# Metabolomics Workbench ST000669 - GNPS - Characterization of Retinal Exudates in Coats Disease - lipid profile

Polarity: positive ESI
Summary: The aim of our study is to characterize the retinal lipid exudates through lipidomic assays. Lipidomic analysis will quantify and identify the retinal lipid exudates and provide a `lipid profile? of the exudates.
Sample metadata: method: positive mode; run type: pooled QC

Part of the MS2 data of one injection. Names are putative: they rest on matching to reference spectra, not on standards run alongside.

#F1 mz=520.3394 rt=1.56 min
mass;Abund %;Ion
520.3376;100;C26H51NO7P+ (precursor)
502.3284;11;C26H49NO6P+
337.2751;1;C21H37O3+
184.0736;33;C5H15NO4P+
124.9997;2;C2H6O4P+
104.1072;7;C5H14NO+
86.0971;1;
Assignment: LPC 18:2, C26H50NO7P, [M+H]+; lysophosphatidylcholine by its class-specific fragments.

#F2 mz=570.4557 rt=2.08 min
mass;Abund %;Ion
570.4558;100;C29H64NO9+ (precursor)
553.4337;7;C29H61O9+
511.2732;2;
371.2278;39;C16H35O9+
327.2006;2;C14H31O8+
283.1739;2;
221.1375;2;C10H21O5+
177.1118;6;C8H17O4+
133.0856;10;C6H13O3+
89.0603;5;C4H9O2+
Assignment: Ion C29H64NO9+, likely [M+NH4]+ of C29H60O9; structure open. Class: Organooxygen compounds.
Chance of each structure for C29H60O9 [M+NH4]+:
CCCCCCCCCCCC(C)OCCOCCOCCOCCOCCOCCOCCOCCO, p=0.23
CCCCCCCCCCCCCOCCOCCOCCOCCOCCOCCOCCOCCO, p=0.06
CCCCCCC(CCCCCC)OCCOCCOCCOCCOCCOCCOCCOCCO (in silico), p=0.03
none of these, p=0.68

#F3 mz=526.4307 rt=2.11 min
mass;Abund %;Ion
526.4307;100;C27H60NO8+ (precursor)
509.4043;13;C27H57O8+
509.1847;12;
453.1248;4;
327.2015;57;C14H31O8+
283.1756;3;C12H27O7+
239.1483;2;
221.1383;2;
177.1124;7;
133.0857;15;
89.0605;8;
Assignment: Ion C27H60NO8+, likely [M+NH4]+ of C27H56O8; structure open. Class: Organooxygen compounds.

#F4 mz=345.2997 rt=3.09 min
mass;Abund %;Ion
345.3004;30;C20H41O4+ (precursor)
328.0787;25;
327.2899;100;C20H39O3+
262.9761;6;
253.2529;33;C17H33O+
181.0102;4;
123.1182;5;
109.1007;5;C8H13+
97.1025;4;
95.0868;5;
81.0707;5;C6H9+
71.0866;6;C5H11+
57.0738;7;
Assignment: Ion formula C20H41O4+; adduct and structure open. Another ion of the same compound would help confirm this.

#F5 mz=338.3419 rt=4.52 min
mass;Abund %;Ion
338.3407;100;C22H44NO+ (precursor)
321.3158;43;C22H41O+
303.3051;27;C22H39+
163.1483;5;C12H19+
149.1329;9;C11H17+
135.1171;10;C10H15+
121.1014;7;C9H13+
97.1020;8;C7H13+
95.0865;5;C7H11+
83.0870;9;
81.0715;5;
69.0719;9;
57.0725;7;
55.0573;6;
Assignment: Ion formula C22H44NO+; adduct and structure open. Class: Fatty Acyls.

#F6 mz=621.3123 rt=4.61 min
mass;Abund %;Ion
621.3080;100;C33H51O7P2+ (precursor)
565.2463;16;C29H43O7P2+
509.1828;28;C25H35O7P2+
453.1214;8;C21H27O7P2+
433.1544;2;C19H31O7P2+
397.0584;2;C17H19O7P2+
335.1762;5;
279.1153;6;
271.2049;3;C19H27O+
223.0514;6;C11H12O3P+
215.1421;2;C15H19O+
Assignment: Ion C33H51O7P2+, likely [M+H]+ of C33H50O7P2; structure open. Class: Benzene and substituted derivatives.
Chance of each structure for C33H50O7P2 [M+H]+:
CC(C)(C)c1ccc(OP2OCC3(CO2)COP(=O)(Oc2ccc(C(C)(C)C)cc2C(C)(C)C)OC3)c(C(C)(C)C)c1, p=0.30
CC(C)(C)c1ccc(OP2(=O)OCC3(CO2)COP(=O)(c2ccc(C(C)(C)C)cc2C(C)(C)C)OC3)c(C(C)(C)C)c1 (in silico), p=0.04
none of these, p=0.66

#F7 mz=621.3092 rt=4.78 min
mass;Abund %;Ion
621.3065;100;C33H51O7P2+ (precursor)
565.2462;32;C29H43O7P2+
509.1838;49;C25H35O7P2+
453.1224;16;C21H27O7P2+
433.1544;4;C19H31O7P2+
397.0602;3;C17H19O7P2+
335.1774;11;
297.1248;2;
279.1146;11;C15H20O3P+
271.2056;8;C19H27O+
223.0520;11;C11H12O3P+
215.1428;3;C15H19O+
Assignment: Ion C33H51O7P2+, likely [M+H]+ of C33H50O7P2; structure open. Class: Benzene and substituted derivatives.
Chance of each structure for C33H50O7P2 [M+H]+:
CC(C)(C)c1ccc(OP2OCC3(CO2)COP(=O)(Oc2ccc(C(C)(C)C)cc2C(C)(C)C)OC3)c(C(C)(C)C)c1, p=0.30
CC(C)(C)c1ccc(OP2(=O)OCC3(CO2)COP(=O)(c2ccc(C(C)(C)C)cc2C(C)(C)C)OC3)c(C(C)(C)C)c1 (in silico), p=0.04
none of these, p=0.66

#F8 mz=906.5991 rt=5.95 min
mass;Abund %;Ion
906.5999;19;C47H89NO13P+ (precursor)
889.5743;15;C47H86O13P+
629.5472;100;C41H73O4+
Assignment: Lipid: PI 38:3 (C47H85O13P, [M+NH4]+).

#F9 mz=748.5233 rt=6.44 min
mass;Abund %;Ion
748.5236;100;C43H75NO7P+ (precursor)
730.5002;2;
721.5726;2;
720.5519;4;
607.5110;11;C41H67O3+
482.2589;2;
390.2766;6;
388.2672;4;
388.2490;1;C23H34NO4+
385.2731;2;
364.2589;1;C18H39NO4P+
361.2726;8;C23H37O3+
359.2586;10;C23H35O3+
184.0733;12;C5H15NO4P+
Assignment: Ion formula C43H75NO7P+; adduct and structure open. Class: Glycerophospholipids.

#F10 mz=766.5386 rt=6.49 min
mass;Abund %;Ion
766.5464;100;C43H77NO8P+ (precursor)
758.5612;31;
625.5146;79;
339.2888;6;C21H39O3+
184.0729;20;C5H15NO4P+
Assignment: Formula only (level 4): ion C43H77NO8P+; adduct uncertain.

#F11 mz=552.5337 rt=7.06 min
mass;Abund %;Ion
552.5339;19;C35H70NO3+ (precursor)
534.5225;99;C35H68NO2+
516.5125;16;C35H66NO+
504.5119;5;C34H66NO+
282.2786;16;C18H36NO+
264.2680;100;C18H34N+
252.2677;11;C17H34N+
Assignment: Fragments are those of a ceramide. Mass fits Cer 18:1;O2/17:0, C35H69NO3, as [M+H]+.

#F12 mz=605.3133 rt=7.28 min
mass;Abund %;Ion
605.3113;100;C33H51O6P2+ (precursor)
549.2507;7;
493.1902;5;
361.0952;3;
343.0866;4;
335.1775;25;C19H28O3P+
297.1251;6;
279.1148;33;
271.2060;13;C19H27O+
243.1748;3;C17H23O+
241.0623;3;
223.0522;12;C11H12O3P+
215.1432;6;C15H19O+
213.1638;2;C16H21+
Assignment: Level 3: C33H50O6P2 | [M+H]+ | Bis (2,4-di-tert-butylphenyl) pentaerythritol diphosphite or isomer | CC(C)(C)c1ccc(OP2OCC3(CO2)COP(Oc2ccc(C(C)(C)C)cc2C(C)(C)C)OC3)c(C(C)(C)C)c1

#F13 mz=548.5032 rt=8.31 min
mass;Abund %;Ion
548.5013;70;C35H66NO3+ (precursor)
531.4744;17;C35H63O3+
475.4130;100;C31H55O3+
419.3513;88;C27H47O3+
219.1739;4;
205.1216;4;C13H17O2+
167.0703;27;C9H11O3+
163.1117;7;C11H15O+
149.0598;51;C9H9O2+
107.0497;17;C7H7O+
Assignment: Ion formula C35H66NO3+; adduct and structure open. Class: Fatty Acyls.

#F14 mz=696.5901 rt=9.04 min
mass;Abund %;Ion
696.5812;42;
686.6469;19;
678.6712;17;
651.6522;5;
633.6547;5;
633.6258;9;
581.5367;34;
369.3515;100;C27H45+
311.2235;17;C18H31O4+
293.2086;13;
264.2694;10;C18H34N+
161.1335;5;C12H17+
147.1192;5;
59.0623;5;
Assignment: Ion formula C45H78NO4+; adduct and structure open. Class: Steroids and steroid derivatives.

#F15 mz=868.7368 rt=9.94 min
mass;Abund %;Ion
868.7303;100;C55H98NO6+ (precursor)
851.7047;13;
833.6951;2;
623.5014;2;C41H67O4+
601.5102;6;C38H67NO4+•
599.4992;5;C39H67O4+
597.4832;10;C39H65O4+
595.4688;7;C39H63O4+
575.5001;7;C37H67O4+
573.4848;17;C37H65O4+
571.4698;16;C37H63O4+
569.4545;3;C37H61O4+
549.4882;4;C35H65O4+
547.4684;8;C35H63O4+
Assignment: Level 4: C55H98NO6+.

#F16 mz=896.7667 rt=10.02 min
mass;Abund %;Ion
896.7587;98;
893.8940;3;
879.7358;76;
861.7283;10;C57H97O5+
601.5126;51;
599.4968;100;
597.4828;49;
337.2738;5;C21H37O3+
263.2373;7;C18H31O+
261.2216;6;C18H29O+
Assignment: Formula only (level 4): ion C57H102NO6+; adduct uncertain.

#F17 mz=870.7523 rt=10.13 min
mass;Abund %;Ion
870.7444;100;C55H100NO6+ (precursor)
853.7220;30;C55H97O6+
835.7106;4;
601.5154;4;C39H69O4+
599.4996;27;C39H67O4+
597.4842;32;C39H65O4+
577.5156;5;C37H69O4+
575.4998;38;C37H67O4+
573.4840;51;C37H65O4+
571.4689;10;C37H63O4+
551.4996;3;C35H67O4+
549.4849;12;C35H65O4+
313.2728;3;C19H37O3+
261.2209;3;C18H29O+
Assignment: triacylglycerol; TG 52:5; C55H96O6; [M+NH4]+.
